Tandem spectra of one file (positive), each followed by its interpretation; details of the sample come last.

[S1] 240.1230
strong (>30%): 140.0707 [C7H10NO2+] 240.1229 [precursor]
medium (5-30%): 55.0548 [C4H7+] 83.0495 [C5H7O+] 84.0809 [C5H10N+] 89.0599 [C4H9O2+] 101.0598 [C5H9O2+] 105.0336 [C7H5O+] 111.0442 [C6H7O2+] 147.0803 [C10H11O+ loss of C2H7NO3] 149.0959 [C10H13O+ loss of C2H5NO3] 151.0216 163.0751 [C10H11O2+ loss of C2H7NO2] 175.0756 [C11H11O2+ loss of CH7NO2] 177.0912 [C11H13O2+ loss of CH5NO2] 181.0840 193.0858 [C11H13O3+ loss of CH5NO] 195.1014 [C11H15O3+ loss of CH3NO] 195.1492 203.0699 223.0961 [C12H15O4+ loss of NH3]
weak (<5%): 59.0496 [C3H7O+] 70.0655 [C4H8N+] 81.0699 [C6H9+] 113.0596 [C6H9O2+] 125.0596 [C7H9O2+] 133.0858 [C6H13O3+] 135.0802 [C9H11O+] 152.0706 [C8H10NO2+ loss of C4H8O2] 176.1067 [C11H14NO+ loss of CH2O2 + H2O] 180.1215 193.1057 194.9434 204.1024 [C12H14NO2+ loss of 2 H2O] 205.0858 [C12H13O3+ loss of H2O + NH3] 221.0814
Call: Likely formula C12H17NO4 ([M+H]+, ion C12H18NO4+). Confidence 0.92. tR 75 s.

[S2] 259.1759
strong (>30%): 128.0818 [C5H10N3O+] 146.0924 [C5H12N3O2+] 154.1226 [C9H16NO+] 200.1279 [C10H18NO3+ loss of CH5N3] 259.1759 [precursor]
medium (5-30%): 60.0561 86.0601 [C4H8NO+] 86.0965 [C5H12N+] 149.0598 201.1324
weak (<5%): 69.0702 [C5H9+] 84.0808 111.0441 [C6H7O2+] 129.0856 155.1265 166.0864 177.0909 195.1018 215.1176 223.0972
Call: Likely formula C11H22N4O3 ([M+H]+, ion C11H23N4O3+). Confidence 0.95. tR 99 s.

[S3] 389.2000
strong (>30%): 72.0812 [C4H10N+] 84.0446 [C4H6NO+] 84.0809 [C5H10N+] 86.0966 [C5H12N+] 102.0550 [C4H8NO2+] 128.0709 [C6H10NO2+] 129.0660 [C5H9N2O2+] 132.1019 [C6H14NO2+] 212.1035 [C9H14N3O3+] 240.0976 [C10H14N3O4+] 371.1921 [C16H27N4O6+ loss of H2O]
medium (5-30%): 70.0656 [C4H8N+] 77.9998 83.0607 [C4H7N2+] 116.0707 [C5H10NO2+] 127.0389 [C6H7O3+] 130.0862 [C6H12NO2+] 140.0679 195.0769 [C9H11N2O3+] 197.1282 [C10H17N2O2+] 211.1079 [C10H15N2O3+] 213.0871 [C9H13N2O4+] 223.0689 230.1139 [C9H16N3O4+] 241.0822 [C10H13N2O5+] 243.1339 [C11H19N2O4+] 258.1075 [C10H16N3O5+] 343.9626 389.1961
weak (<5%): 59.0602 [C2H7N2+]
Call: Likely formula C16H28N4O7 ([M+H]+, ion C16H29N4O7+). Confidence 0.97. tR 65 s.
Possible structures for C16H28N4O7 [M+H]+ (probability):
34% Gln-Glu-Leu, CC(C)CC(NC(=O)C(CCC(=O)O)NC(=O)C(N)CCC(N)=O)C(=O)O
9% Gln-Glu-Ile, CCC(C)C(NC(=O)C(CCC(=O)O)NC(=O)C(N)CCC(N)=O)C(=O)O
8% Glu-Gln-Leu, CC(C)CC(NC(=O)C(CCC(N)=O)NC(=O)C(N)CCC(=O)O)C(=O)O
49% none of these

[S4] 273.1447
strong (>30%): 74.0603 [C3H8NO+] 84.0810 [C5H10N+] 86.0966 [C5H12N+] 129.1021 [C6H13N2O+] 140.1069 [C8H14NO+] 171.1129 [C8H15N2O2+] 186.1124 [C9H16NO3+ loss of C3H5NO2]
medium (5-30%): 57.0704 [C4H9+] 60.0448 [C2H6NO+] 69.0341 [C4H5O+] 70.0654 [C4H8N+] 72.0810 [C4H10N+] 83.0492 [C5H7O+] 84.0444 [C4H6NO+] 84.9597 88.0392 [C3H6NO2+] 99.0441 [C5H7O2+] 109.0285 [C6H5O2+] 111.0441 [C6H7O2+] 115.0868 [C5H11N2O+] 116.0704 [C5H10NO2+] 126.0914 [C7H12NO+] 130.0864 [C6H12NO2+] 132.1023 [C6H14NO2+] 133.0320 142.1226 [C8H16NO+] 143.0818 [C6H11N2O2+] 144.0652 [C6H10NO3+] 161.0920 [C6H13N2O3+] 187.1077 [C8H15N2O3+ loss of C4H6O2] 189.0869 [C7H13N2O4+ loss of C5H8O] 192.1383 196.1078 199.1075 [C9H15N2O3+ loss of C3H6O2] 232.9276 250.9383
Call: Likely formula C12H20N2O5 ([M+H]+, ion C12H21N2O5+). Class: Carboxylic acids and derivatives. Confidence 0.93. tR 59 s.

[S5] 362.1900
strong (>30%): 57.0704 [C4H9+] 74.0603 [C3H8NO+] 86.0967 [C5H12N+] 149.0235 [C8H5O3+] 203.1028 [C8H15N2O4+] 231.0974 [C9H15N2O5+]
medium (5-30%): 56.0501 [C3H6N+] 70.0654 [C4H8N+] 72.0811 [C4H10N+] 84.0446 [C4H6NO+] 84.0810 [C5H10N+] 101.0711 [C4H9N2O+] 102.0552 [C4H8NO2+] 102.0914 [C5H12NO+] 116.0706 [C5H10NO2+] 132.1022 [C6H14NO2+] 140.0706 [C7H10NO2+] 168.0656 [C8H10NO3+] 185.0921 [C8H13N2O3+] 197.1295 [C10H17N2O2+] 204.1073 215.1391 [C10H19N2O3+] 233.1497 [C10H21N2O4+] 243.1334 [C11H19N2O4+] 309.1838 327.1935
weak (<5%): 58.0658 [C3H8N+] 97.0294 105.0698 123.0444 [C7H7O2+] 137.0595 [C8H9O2+] 145.0992 149.0604 [C9H9O2+] 186.0497 [C6H8N3O4+]
Call: Likely formula C15H27N3O7 ([M+H]+, ion C15H28N3O7+). Confidence 0.97. tR 82 s.

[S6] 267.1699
strong (>30%): 267.1700 [precursor]
medium (5-30%): 70.0655 [C4H8N+] 86.0965 [C5H12N+] 123.0916 [C7H11N2+] 163.1230 [C10H15N2+] 190.0499 221.1649 [C13H21N2O+ loss of CH2O2] 222.1713 [C13H22N2O+•]
weak (<5%): 57.0704 [C4H9+] 60.0449 [C2H6NO+] 72.0810 [C4H10N+] 73.0285 [C3H5O2+] 84.0810 [C5H10N+] 89.0232 [C3H5O3+] 99.0442 [C5H7O2+] 101.0597 [C5H9O2+] 104.0340 [C3H6NO3+] 105.0333 [C7H5O+] 109.0760 [C6H9N2+] 120.0442 [C7H6NO+] 120.0809 [C8H10N+] 124.0948 129.1020 [C6H13N2O+] 134.0602 [C8H8NO+] 136.0994 152.0704 [C8H10NO2+] 162.0547 164.1271 172.0394 189.0668 203.1067 [C13H15O2+ loss of CH8N2O] 205.1447 223.1743 249.1117 255.1080
Call: Best ion formula, uncertain: C14H23N2O3+. Confidence 0.67. tR 98 s.

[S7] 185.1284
strong (>30%): 126.0913 [C7H12NO+ loss of C2H5NO] 185.1284 [precursor]
medium (5-30%): 55.0547 [C4H7+] 83.0856 [C6H11+] 93.0699 [C7H9+ loss of C2H8N2O2] 111.0804 [C7H11O+ loss of C2H6N2O] 127.0947 139.0752 [C8H11O2+ loss of CH6N2] 140.1069 [C8H14NO+ loss of CH3NO] 166.0862 168.1018 [C9H14NO2+ loss of NH3]
weak (<5%): 84.9598 167.0703
Call: The ion is C9H17N2O2+. Confidence 0.94. tR 100 s.

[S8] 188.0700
strong (>30%): 146.0601 [C9H8NO+ loss of C2H2O] 188.0706 [precursor]
medium (5-30%): 55.9349 81.0701 97.0649 105.9348 111.0441 [C6H7O2+ loss of C5H3N] 118.0651 [C8H8N+ loss of C3H2O2] 123.9454 125.0597 128.9506 143.0712 144.0809 [C10H10N+ loss of CO2] 147.0636 153.0546 163.9403 164.9834 170.0605 [C11H8NO+ loss of H2O] 181.9507
weak (<5%): 72.0812 88.0217 90.9476 113.9640 135.9455 146.9614
Call: The ion is C11H10NO2+. Confidence 0.99. tR 59 s.

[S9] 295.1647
strong (>30%): 295.1646 [precursor]
medium (5-30%): 55.0547 [C4H7+] 86.0965 [C5H12N+] 101.0598 [C5H9O2+] 195.1127 [C10H15N2O2+]
weak (<5%): 59.0495 70.0654 [C4H8N+] 72.0811 [C4H10N+] 83.0493 [C5H7O+] 84.0809 [C5H10N+] 95.0604 [C5H7N2+] 107.0491 [C7H7O+] 112.0756 120.0806 129.1026 130.0863 [C6H12NO2+] 133.0760 [C8H9N2+] 136.0756 [C8H10NO+] 177.1025 [C10H13N2O+] 196.1169 206.1176 [C12H16NO2+ loss of C3H7NO2] 207.1187 213.1637 249.1641 250.1675 278.1741
Call: The ion is C15H23N2O4+. Confidence 1.00. tR 101 s.

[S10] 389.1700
strong (>30%): 72.0811 [C4H10N+] 86.0966 [C5H12N+] 89.1074 [C4H13N2+] 132.1019 [C6H14NO2+]
medium (5-30%): 70.0655 [C4H8N+] 84.0445 [C4H6NO+] 84.0809 [C5H10N+] 90.1108 102.0551 [C4H8NO2+] 139.0392 [C7H7O3+] 159.0767 [C6H11N2O3+] 165.0182 [C8H5O4+] 167.0818 [C8H11N2O2+] 183.0287 [C8H7O5+] 187.0713 [C7H11N2O4+] 195.0772 [C9H11N2O3+] 213.0870 [C9H13N2O4+] 231.0974 [C9H15N2O5+] 241.0816 [C10H13N2O5+] 301.0701 [C16H13O6+ loss of C4H12N2]
weak (<5%): 203.1399 [C9H19N2O3+] 243.1335 [C11H19N2O4+] 259.0920
Call: Likely formula C20H24N2O6 ([M+H]+, ion C20H25N2O6+). Confidence 0.97. tR 82 s.

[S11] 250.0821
strong (>30%): 86.0965 137.0596 [C8H9O2+] 155.0700 [C8H11O3+ loss of C3HN3O] 161.0963 232.0727 [C11H10N3O3+ loss of H2O] 233.0850
medium (5-30%): 59.0496 [C3H7O+] 70.0654 [C4H8N+] 71.0495 [C4H7O+] 72.0810 81.0700 [C6H9+] 84.0809 101.0594 [C5H9O2+] 109.0650 [C7H9O+] 114.1028 121.0648 [C8H9O+] 123.1168 125.0233 [C6H5O3+] 127.0752 133.0759 [C8H9N2+] 150.0675 [C9H10O2+•] 151.0756 [C9H11O2+ loss of C2HN3O2] 152.0467 [C8H8O3+•] 162.1007 163.0866 [C9H11N2O+ loss of C2HNO3] 169.0857 173.0813 178.0612 [C8H8N3O2+ loss of C3H4O2] 179.0699 [C10H11O3+ loss of CHN3O] 186.0661 [C10H8N3O+ loss of CH2O2 + H2O] 190.0861 197.0806 [C8H11N3O3+•] 204.0777 [C10H10N3O2+ loss of CH2O2] 215.0919 232.0950 250.0821 [precursor]
Call: The ion is C11H12N3O4+. Confidence 0.98. tR 83 s.

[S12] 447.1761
strong (>30%): 130.0862 [C6H12NO2+] 147.1127 [C6H15N2O2+]
medium (5-30%): 84.0809 [C5H10N+] 139.0389 [C7H7O3+] 148.1166 165.0182 [C8H5O4+] 183.0288 [C8H7O5+] 301.0699 [C16H13O6+]
weak (<5%): 129.1021 179.0339 [C9H7O4+] 302.0728
Call: Likely formula C22H26N2O8 ([M+H]+, ion C22H27N2O8+). Confidence 0.92. tR 99 s.

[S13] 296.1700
strong (>30%): 81.0700 [C6H9+] 85.0285 [C4H5O2+] 99.0804 [C6H11O+] 145.0495 [C6H9O4+] 232.1447 278.1494 296.1713 [precursor]
medium (5-30%): 69.0338 [C4H5O+] 70.0654 72.0811 84.0808 86.0965 97.0285 [C5H5O2+] 99.0440 [C5H7O2+] 100.0837 101.0596 [C5H9O2+] 109.0286 [C6H5O2+] 122.0713 127.0391 [C6H7O3+] 135.0917 137.1073 151.0867 163.0607 [C6H11O5+] 216.1500 219.1128 233.1475 236.1394 237.1231 243.1228 [C12H19O5+ loss of 2 H2O + NH3] 278.0929 279.1457 [C12H23O7+ loss of NH3] 283.0305
weak (<5%): 55.0548 [C4H7+] 91.0387 [C3H7O3+] 115.0389 [C5H7O3+]
Call: Likely formula C12H22O7 ([M+NH4]+, ion C12H26NO7+). Confidence 0.92. tR 56 s.
Possible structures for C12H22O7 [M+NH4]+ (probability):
6% OCC1OC(OC2CCC(O)CC2)C(O)C(O)C1O
4% OCC1OC(OC2CCCCC2O)C(O)C(O)C1O (in silico)
90% none of these

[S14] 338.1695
strong (>30%): 72.0811 [C4H10N+] 86.0966 [C5H12N+] 129.1021 [C6H13N2O+] 136.0757 [C8H10NO+] 157.0970 [C7H13N2O2+] 182.0813 [C9H12NO3+]
medium (5-30%): 54.9397 57.0705 [C4H9+] 70.0655 [C4H8N+] 74.0602 [C3H8NO+] 84.0442 [C4H6NO+] 84.0809 [C5H10N+] 93.0701 [C7H9+] 98.0599 [C5H8NO+] 116.0706 [C5H10NO2+] 120.0807 [C8H10N+] 130.0856 [C6H12NO2+] 137.0593 [C8H9O2+] 165.0544 [C9H9O3+] 166.0869 [C9H12NO2+] 219.7494 249.0797 290.2254 315.8874 338.1705 [precursor]
weak (<5%): 151.9860
Call: Likely formula C16H23N3O5 ([M+H]+, ion C16H24N3O5+). Confidence 0.96. tR 72 s.
Possible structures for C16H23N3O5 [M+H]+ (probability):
19% Gly-Val-Tyr, CC(C)C(NC(=O)CN)C(=O)NC(Cc1ccc(O)cc1)C(=O)O
4% Val-Gly-Tyr, CC(C)C(N)C(=O)NCC(=O)NC(Cc1ccc(O)cc1)C(=O)O
77% none of these

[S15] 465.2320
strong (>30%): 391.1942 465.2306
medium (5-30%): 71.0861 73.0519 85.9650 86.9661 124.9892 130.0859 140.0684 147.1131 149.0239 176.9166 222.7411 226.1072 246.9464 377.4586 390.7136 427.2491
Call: No confident match or formula. tR 77 s.

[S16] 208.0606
strong (>30%): 162.0549 [C9H8NO2+ loss of CH2O2]
medium (5-30%): 163.0584 208.0604 [precursor]
Call: Likely formula C10H9NO4 ([M+H]+, ion C10H10NO4+). Confidence 0.92. tR 95 s.

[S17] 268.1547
strong (>30%): 232.1328 [C14H18NO2+ loss of 2 H2O] 250.1436 [C14H20NO3+ loss of H2O] 268.1535 [precursor]
medium (5-30%): 69.0703 [C5H9+] 70.0654 [C4H8N+] 72.0809 [C4H10N+] 81.0698 [C6H9+] 84.0809 [C5H10N+] 86.0600 [C4H8NO+] 86.0964 [C5H12N+] 109.0758 110.0710 120.0805 [C8H10N+] 129.1019 136.0618 137.1074 154.0969 176.1068 [C11H14NO+ loss of C3H8O3] 190.0495 192.1009 [C11H14NO2+ loss of C3H8O2] 195.1137 204.1027 [C12H14NO2+ loss of C2H8O2] 204.1378 [C13H18NO+ loss of CH2O2 + H2O] 222.1120 [C12H16NO3+ loss of C2H6O] 233.1167 [C14H17O3+ loss of H2O + NH3] 249.1219 251.1470
weak (<5%): 95.0856 [C7H11+] 107.0489 [C7H7O+] 119.0853 [C9H11+] 130.0863 [C6H12NO2+] 145.0491 [C6H9O4+] 147.0804 [C10H11O+] 187.1116 [C13H15O+ loss of CH7NO3] 203.1060 [C13H15O2+ loss of CH7NO2] 233.1371
Call: Likely formula C14H21NO4 ([M+H]+, ion C14H22NO4+). Confidence 0.80. tR 88 s.

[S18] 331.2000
strong (>30%): 72.0811 [C4H10N+] 86.0966 [C5H12N+] 89.0709 [C3H9N2O+] 114.0913 [C6H12NO+] 132.1017 [C6H14NO2+] 154.0978 [C7H12N3O+] 155.0815 [C7H11N2O2+] 183.0768 [C8H11N2O3+] 200.1025 [C8H14N3O3+]
medium (5-30%): 70.0654 [C4H8N+] 83.0606 [C4H7N2+] 84.0446 [C4H6NO+] 84.0810 [C5H10N+] 98.9842 100.0758 [C5H10NO+] 101.0712 [C4H9N2O+] 110.0716 [C5H8N3+] 116.0705 [C5H10NO2+] 129.1020 [C6H13N2O+] 140.1064 [C8H14NO+] 149.0596 [C9H9O2+] 166.0501 [C8H8NO3+] 172.1084 [C7H14N3O2+] 173.0587 182.0928 [C8H12N3O2+] 185.1650 [C10H21N2O+] 186.1238 [C8H16N3O2+] 187.1269 203.1396 [C9H19N2O3+] 213.1596 [C11H21N2O2+] 242.1504 [C11H20N3O3+ loss of C3H7NO2] 244.2014 [C12H26N3O2+ loss of C2HNO3] 308.8997 313.1851 [C14H25N4O4+ loss of H2O]
weak (<5%): 123.0441 [C7H7O2+] 197.1292 [C10H17N2O2+]
Call: Likely formula C14H26N4O5 ([M+H]+, ion C14H27N4O5+). Confidence 0.97. tR 61 s.

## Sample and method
Organism: Rattus norvegicus
MS platform: Q Exactive
Preparation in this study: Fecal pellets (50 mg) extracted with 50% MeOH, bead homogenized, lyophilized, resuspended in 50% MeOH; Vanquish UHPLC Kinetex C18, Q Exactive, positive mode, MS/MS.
Material: feces
Study: ONR RatStudy
MassIVE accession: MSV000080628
